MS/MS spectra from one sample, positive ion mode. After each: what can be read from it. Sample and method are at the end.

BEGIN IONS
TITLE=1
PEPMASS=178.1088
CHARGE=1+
137.0822 100 C6H9N4+
178.1085 78 precursor
161.0823 66 C8H9N4+
136.0867 47 C7H10N3+
110.0714 38 C5H8N3+
95.0605 27 C5H7N2+
96.0557 24 C4H6N3+
120.0557 17 C6H6N3+
136.0742 10 C6H8N4+•
151.0976 8 C7H11N4+
154.0973 8
111.0796 7
109.0760 7 C6H9N2+
135.0662 6 C6H7N4+
END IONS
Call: The ion is C8H12N5+. Elutes at 12.3 min.

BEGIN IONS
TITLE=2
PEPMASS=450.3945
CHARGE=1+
186.1490 100 C10H20NO2+
154.1228 65 C9H16NO+
109.1013 11 C8H13+
137.0962 3
END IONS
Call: The ion is C28H52NO3+. Likely class: Fatty Acyls. Elutes at 12.1 min.

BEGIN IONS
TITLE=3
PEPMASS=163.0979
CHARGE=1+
122.0714 100 C6H8N3+
163.0980 100 precursor
136.0870 44 C7H10N3+
123.0791 37 C6H9N3+•
82.0528 33
81.0450 32 C4H5N2+
140.0819 17
97.0761 16 C5H9N2+
95.0605 10 C5H7N2+
121.0761 4 C7H9N2+
END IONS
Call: The ion is C8H11N4+. Elutes at 11.6 min.

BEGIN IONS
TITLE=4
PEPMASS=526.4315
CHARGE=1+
89.0599 100
133.0860 79
327.2017 45 C14H31O8+
177.1123 18
239.1494 5 C10H23O6+
283.1756 4 C12H27O7+
END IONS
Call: Likely formula C27H56O8 ([M+NH4]+, ion C27H60NO8+). Likely class: Organooxygen compounds. Elutes at 11.1 min.
Ranked candidates for C27H56O8 [M+NH4]+: CCCCCCCCCCCCCOCCOCCOCCOCCOCCOCCOCCO, p=0.19 | CCCCCCCCCCCC(C)OCCOCCOCCOCCOCCOCCOCCO (in silico), p=0.10 | none of these, p=0.71

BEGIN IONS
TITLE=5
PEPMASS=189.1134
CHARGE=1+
148.0870 100 C8H10N3+
107.0606 80 C6H7N2+
189.1137 41 precursor
149.0947 4
174.0775 3
END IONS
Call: The ion is C10H13N4+. Elutes at 12.5 min.

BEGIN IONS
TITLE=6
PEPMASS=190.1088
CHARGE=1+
149.0822 100 C7H9N4+
190.1091 22 precursor
80.0497 12 C5H6N+
173.0825 11 C9H9N4+
108.0556 10 C5H6N3+
124.0870 9 C6H10N3+
148.0867 7 C8H10N3+
85.0398 7
150.0901 7
163.0981 6 C8H11N4+
122.0714 6 C6H8N3+
107.0605 5 C6H7N2+
167.0069 4
132.0556 4
END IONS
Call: The ion is C9H12N5+. Elutes at 11.6 min.

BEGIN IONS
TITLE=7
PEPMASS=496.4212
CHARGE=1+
89.0598 100
140.1070 57
133.0860 52
283.1757 35 C12H27O7+
234.1495 26
177.1125 14
95.0857 12 C7H11+
479.3932 11 C26H55O7+
384.3278 8
85.1014 7 C6H13+
402.3379 6
97.1010 5 C7H13+
160.1865 4
142.1232 4
END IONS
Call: The ion is C26H58NO7+. Elutes at 11.4 min.

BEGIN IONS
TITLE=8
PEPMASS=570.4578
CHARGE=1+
89.0598 100 C4H9O2+
133.0860 71 C6H13O3+
371.2280 30 C16H35O9+
177.1122 19 C8H17O4+
87.0442 4 C4H7O2+
327.2010 3
221.1386 3
283.1748 3
END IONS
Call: Likely formula C29H60O9 ([M+NH4]+, ion C29H64NO9+). Likely class: Organooxygen compounds. Elutes at 11.1 min.
Ranked candidates for C29H60O9 [M+NH4]+: CCCCCCCCCCCC(C)OCCOCCOCCOCCOCCOCCOCCOCCO, p=0.26 | CCCCCCCCCCCCCOCCOCCOCCOCCOCCOCCOCCOCCO, p=0.14 | CCCCCCCCCCC(CC)OCCOCCOCCOCCOCCOCCOCCOCCO (in silico), p=0.04 | CCCCCCC(CCCCCC)OCCOCCOCCOCCOCCOCCOCCOCCO (in silico), p=0.03 | none of these, p=0.53

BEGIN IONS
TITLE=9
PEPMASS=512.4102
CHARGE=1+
154.1228 100 C9H16NO+
248.1648 35 C15H22NO2+
109.1013 15 C8H13+
418.3682 6 C27H48NO2+
137.0962 5 C9H13O+
119.0857 3
END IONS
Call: The ion is C33H54NO3+. Elutes at 12.4 min.

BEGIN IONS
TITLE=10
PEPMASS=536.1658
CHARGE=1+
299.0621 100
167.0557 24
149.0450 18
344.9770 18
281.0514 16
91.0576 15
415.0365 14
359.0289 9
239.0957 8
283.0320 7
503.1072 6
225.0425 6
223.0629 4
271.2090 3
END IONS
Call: Not annotated. Elutes at 12.3 min.

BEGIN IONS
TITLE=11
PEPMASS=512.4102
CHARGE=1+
154.1228 100 C9H16NO+
248.1648 47 C15H22NO2+
109.1013 15 C8H13+
418.3684 8 C27H48NO2+
137.0963 4
END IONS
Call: The ion is C33H54NO3+. Elutes at 12.0 min.

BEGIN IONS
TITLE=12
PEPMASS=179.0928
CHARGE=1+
137.0823 100 C6H9N4+
95.0605 24 C5H7N2+
179.0932 23 precursor
138.1026 7
120.0557 5 C6H6N3+
136.0871 5 C7H10N3+
138.0665 4 C6H8N3O+
110.0716 4 C5H8N3+
162.1030 4
161.0825 4
97.0761 3
97.0399 3
96.0557 3
81.0450 3
END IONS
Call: The ion is C8H11N4O+. Elutes at 11.1 min.

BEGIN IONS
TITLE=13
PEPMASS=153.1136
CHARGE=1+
112.0871 100 C5H10N3+
153.1136 79 precursor
136.0871 41 C7H10N3+
110.0714 32 C5H8N3+
111.0917 27 C6H11N2+
95.0605 23 C5H7N2+
111.0795 23
85.0762 12 C4H9N2+
109.0762 8 C6H9N2+
126.1027 5 C6H12N3+
END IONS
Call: The ion is C7H13N4+. Elutes at 11.8 min.

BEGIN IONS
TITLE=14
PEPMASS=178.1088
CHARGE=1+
137.0822 100 C6H9N4+
178.1087 71 precursor
161.0824 68 C8H9N4+
136.0868 41 C7H10N3+
110.0714 35 C5H8N3+
96.0557 28 C4H6N3+
95.0605 26 C5H7N2+
120.0556 14 C6H6N3+
136.0744 10 C6H8N4+•
135.0662 8 C6H7N4+
124.0871 7 C6H10N3+
122.0713 7 C6H8N3+
154.0978 6
151.0976 6 C7H11N4+
END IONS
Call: The ion is C8H12N5+. Elutes at 11.3 min.

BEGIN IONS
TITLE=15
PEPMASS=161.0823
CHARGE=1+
161.0824 100 precursor
121.0636 89 C6H7N3+•
120.0557 68 C6H6N3+
93.0449 23 C5H5N2+
79.0293 15 C4H3N2+
138.0663 14
134.0715 14 C7H8N3+
96.0445 5
119.0604 4 C7H7N2+
107.0606 4 C6H7N2+
95.0604 4 C5H7N2+
END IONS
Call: The ion is C8H9N4+. Co-elutes with scan 14, which gives this ion as a fragment: possibly formed in the source. Elutes at 11.2 min.

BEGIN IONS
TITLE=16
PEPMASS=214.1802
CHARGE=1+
196.1698 100 C12H22NO+
214.1803 40 precursor
173.0825 21
132.0557 18
95.0857 12 C7H11+
81.0702 7 C6H9+
161.1326 6 C12H17+
174.0907 5
146.0711 5
91.0292 5
122.0716 4
149.1325 4
178.1594 3
END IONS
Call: The ion is C12H24NO2+. Elutes at 12.1 min.

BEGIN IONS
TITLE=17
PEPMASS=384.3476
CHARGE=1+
338.3422 100 C22H44NO+
343.1321 45
321.3155 30 C22H41O+
97.1014 26 C7H13+
83.0858 24 C6H11+
95.0856 23 C7H11+
303.3046 20 C22H39+
81.0702 17 C6H9+
135.1167 16 C10H15+
109.1012 15 C8H13+
149.1328 13 C11H17+
121.1013 13 C9H13+
111.1170 13 C8H15+
123.1171 11 C9H15+
END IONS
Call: Likely formula C23H45NO3 ([M+H]+, ion C23H46NO3+). Elutes at 11.5 min.
Ranked candidates for C23H45NO3 [M+H]+: 23-amino-23-oxotricosanoic acid, NC(=O)CCCCCCCCCCCCCCCCCCCCCC(=O)O, p=0.14 | none of these, p=0.86

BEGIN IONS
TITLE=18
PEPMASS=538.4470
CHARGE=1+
154.1228 100 C9H16NO+
274.2016 31 C14H28NO4+
418.3685 11 C27H48NO2+
109.1014 11 C8H13+
181.1228 7 C11H17O2+
462.3950 7 C29H52NO3+
198.1494 5 C11H20NO2+
137.0962 4
END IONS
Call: The ion is C32H60NO5+. Elutes at 12.0 min.

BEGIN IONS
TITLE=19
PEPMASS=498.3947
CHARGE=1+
140.1071 100 C8H14NO+
234.1492 23 C14H20NO2+
95.0856 21 C7H11+
97.1013 11 C7H13+
123.0806 3
END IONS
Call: The ion is C32H52NO3+. Elutes at 12.2 min.

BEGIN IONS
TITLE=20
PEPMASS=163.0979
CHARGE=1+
122.0714 100 C6H8N3+
163.0980 94 precursor
136.0870 46 C7H10N3+
82.0528 32
81.0450 32 C4H5N2+
123.0791 32 C6H9N3+•
97.0761 16 C5H9N2+
140.0819 15
95.0605 11 C5H7N2+
121.0760 4 C7H9N2+
END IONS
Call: The ion is C8H11N4+. Elutes at 12.5 min.

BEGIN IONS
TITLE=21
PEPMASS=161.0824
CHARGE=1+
161.0824 100 precursor
121.0636 88 C6H7N3+•
120.0558 72 C6H6N3+
93.0449 22 C5H5N2+
79.0294 16 C4H3N2+
134.0715 15 C7H8N3+
138.0664 12
119.0606 4 C7H7N2+
96.0447 4
95.0604 4 C5H7N2+
107.0604 4 C6H7N2+
END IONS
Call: The ion is C8H9N4+. Elutes at 11.6 min.

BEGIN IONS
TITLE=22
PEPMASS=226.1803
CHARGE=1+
173.1327 100 C13H17+
81.0701 72 C6H9+
95.0856 70 C7H11+
107.0856 47 C8H11+
131.0856 42 C10H11+
226.1804 34 precursor
93.0700 33 C7H9+
163.1482 31 C12H19+
191.1432 27 C13H19O+
149.1326 24 C11H17+
209.1539 23 C13H21O2+
121.1013 22 C9H13+
79.0545 18 C6H7+
147.1169 18 C11H15+
END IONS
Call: Level 3: related to the [M+H-H2O]+ ion of Brassylic acid, O=C(O)CCCCCCCCCCCC(=O)O, with +HN -O (-0.9840 Da). (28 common, 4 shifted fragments) That gives C13H24NO2+. Reads as O replaced by NH (such as acid to amide). The formula is firmer than the structure. Elutes at 11.4 min.

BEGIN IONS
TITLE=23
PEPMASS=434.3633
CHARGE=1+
172.1334 100 C9H18NO2+
154.1228 76 C9H16NO+
434.3633 42 precursor
416.3534 21 C27H46NO2+
109.1013 14 C8H13+
398.3428 12 C27H44NO+
156.1385 12 C9H18NO+
95.0858 8 C7H11+
81.0700 8 C6H9+
93.0701 5 C7H9+
119.0857 5 C9H11+
137.0962 4 C9H13O+
399.3261 4 C27H43O2+
133.1012 3
END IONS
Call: The ion is C27H48NO3+. Elutes at 11.2 min.

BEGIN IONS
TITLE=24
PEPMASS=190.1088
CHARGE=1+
149.0822 100 C7H9N4+
190.1089 31 precursor
173.0824 15 C9H9N4+
80.0497 12 C5H6N+
108.0556 11 C5H6N3+
150.0901 10
124.0870 10 C6H10N3+
148.0866 9 C8H10N3+
122.0713 8 C6H8N3+
163.0978 6 C8H11N4+
107.0606 6 C6H7N2+
85.0399 6
132.0558 5 C7H6N3+
110.0716 5 C5H8N3+
END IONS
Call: The ion is C9H12N5+. Elutes at 12.3 min.

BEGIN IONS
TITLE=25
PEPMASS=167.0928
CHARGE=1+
125.0823 100 C5H9N4+
167.0928 14 precursor
150.1027 7
109.0761 4 C6H9N2+
END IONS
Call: Likely formula C7H10N4O ([M+H]+, ion C7H11N4O+). Likely class: Organonitrogen compounds. Elutes at 11.3 min.
Ranked candidates for C7H10N4O [M+H]+: CC(=O)Nc1nc(C)nc(C)n1 (in silico), p=0.06 | CC(=O)Nc1nnc(C)c(C)n1 (in silico), p=0.05 | N-[6-(methylamino)pyrimidin-4-yl]acetamide, CNc1cc(NC(C)=O)ncn1, p=0.04 | none of these, p=0.85

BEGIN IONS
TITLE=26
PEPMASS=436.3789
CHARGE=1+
172.1334 100 C9H18NO2+
154.1228 90 C9H16NO+
109.1013 16 C8H13+
137.0962 5 C9H13O+
418.3686 3
END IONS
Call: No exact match. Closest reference: FA 18:1 amide of gamma-aminobutyric acid ([M+H]+ 368.3159), shifted by +68.0626 (+C5H8). (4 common, 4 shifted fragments) Formula C27H49NO3, [M+H]+. The formula is firmer than the structure. Elutes at 11.5 min.

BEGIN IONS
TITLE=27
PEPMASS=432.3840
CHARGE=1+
93.0700 100 C7H9+
133.1013 91 C10H13+
151.1119 64 C10H15O+
168.1385 30 C10H18NO+
282.2793 20 C18H36NO+
119.0857 17 C9H11+
150.1278 15 C10H16N+
110.0966 15 C7H12N+
432.3857 8 precursor
81.0701 7 C6H9+
98.0965 7 C6H12N+
107.0857 7 C8H11+
91.0543 6 C7H7+
105.0698 5 C8H9+
END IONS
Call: Likely formula C28H49NO2 ([M+H]+, ion C28H50NO2+). Elutes at 11.9 min.

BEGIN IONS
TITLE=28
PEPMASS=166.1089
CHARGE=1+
125.0823 100 C5H9N4+
124.0871 40 C6H10N3+
166.1092 29 precursor
149.0821 19 C7H9N4+
107.0605 4
148.0872 3
END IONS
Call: The ion is C7H12N5+. Elutes at 11.8 min.

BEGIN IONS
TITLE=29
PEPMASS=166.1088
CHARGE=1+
125.0823 100 C5H9N4+
124.0871 52 C6H10N3+
166.1093 30 precursor
149.0820 16 C7H9N4+
107.0605 6 C6H7N2+
148.0871 5
123.0746 3
83.0606 3
END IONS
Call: The ion is C7H12N5+. Elutes at 11.4 min.

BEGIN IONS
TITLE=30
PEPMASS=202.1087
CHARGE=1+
161.0823 100 C8H9N4+
202.1088 39 precursor
120.0557 21 C6H6N3+
179.0929 17
93.0449 10 C5H5N2+
79.0294 9 C4H3N2+
175.0983 6 C9H11N4+
134.0713 5 C7H8N3+
121.0636 5
162.0904 4
END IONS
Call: The ion is C10H12N5+. Elutes at 12.5 min.

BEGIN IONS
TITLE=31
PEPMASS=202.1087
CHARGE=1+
161.0824 100 C8H9N4+
202.1087 41 precursor
179.0929 20
120.0557 19 C6H6N3+
79.0294 9 C4H3N2+
93.0448 8 C5H5N2+
134.0714 6 C7H8N3+
175.0979 6 C9H11N4+
162.0900 4
121.0637 4
END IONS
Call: The ion is C10H12N5+. Elutes at 11.6 min.

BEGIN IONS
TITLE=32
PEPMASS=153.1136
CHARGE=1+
112.0870 100 C5H10N3+
153.1135 71 precursor
110.0714 39 C5H8N3+
136.0871 34 C7H10N3+
111.0916 29 C6H11N2+
111.0794 28
95.0605 22 C5H7N2+
85.0762 16 C4H9N2+
109.0761 5 C6H9N2+
126.1024 4
83.0606 3
END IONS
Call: The ion is C7H13N4+. Elutes at 11.2 min.

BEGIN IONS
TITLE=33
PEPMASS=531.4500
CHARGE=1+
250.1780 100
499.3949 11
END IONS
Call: No annotation. Elutes at 11.6 min.

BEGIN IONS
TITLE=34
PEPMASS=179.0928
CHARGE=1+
137.0823 100 C6H9N4+
179.0932 26 precursor
95.0605 23 C5H7N2+
138.1026 8
162.1031 7
161.0824 7 C8H9N4+
136.0871 6 C7H10N3+
81.0449 6 C4H5N2+
97.0761 6 C5H9N2+
138.0665 6 C6H8N3O+
110.0715 5 C5H8N3+
120.0558 5 C6H6N3+
124.0870 4 C6H10N3+
96.0558 4 C4H6N3+
END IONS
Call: The ion is C8H11N4O+. Elutes at 11.6 min.

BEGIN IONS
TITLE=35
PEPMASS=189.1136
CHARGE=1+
148.0871 100 C8H10N3+
107.0606 77 C6H7N2+
189.1137 49 precursor
149.0951 4
END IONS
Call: The ion is C10H13N4+. Elutes at 11.8 min.

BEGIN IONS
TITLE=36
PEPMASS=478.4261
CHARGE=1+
214.1804 100 C12H24NO2+
196.1698 100 C12H22NO+
460.4154 11 C30H54NO2+
182.1544 7 C11H20NO+
95.0855 5 C7H11+
81.0700 4
END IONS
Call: The ion is C30H56NO3+. Likely class: Fatty Acyls. Elutes at 12.1 min.

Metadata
Source given for the study: environmental samples
MS platform: Q Exactive
Material: reef water dissolved organic matter
Setting: coral reef
Title: Moorea2021 Diel PearlJam Recharge
Keywords: Coral reefs, DOM
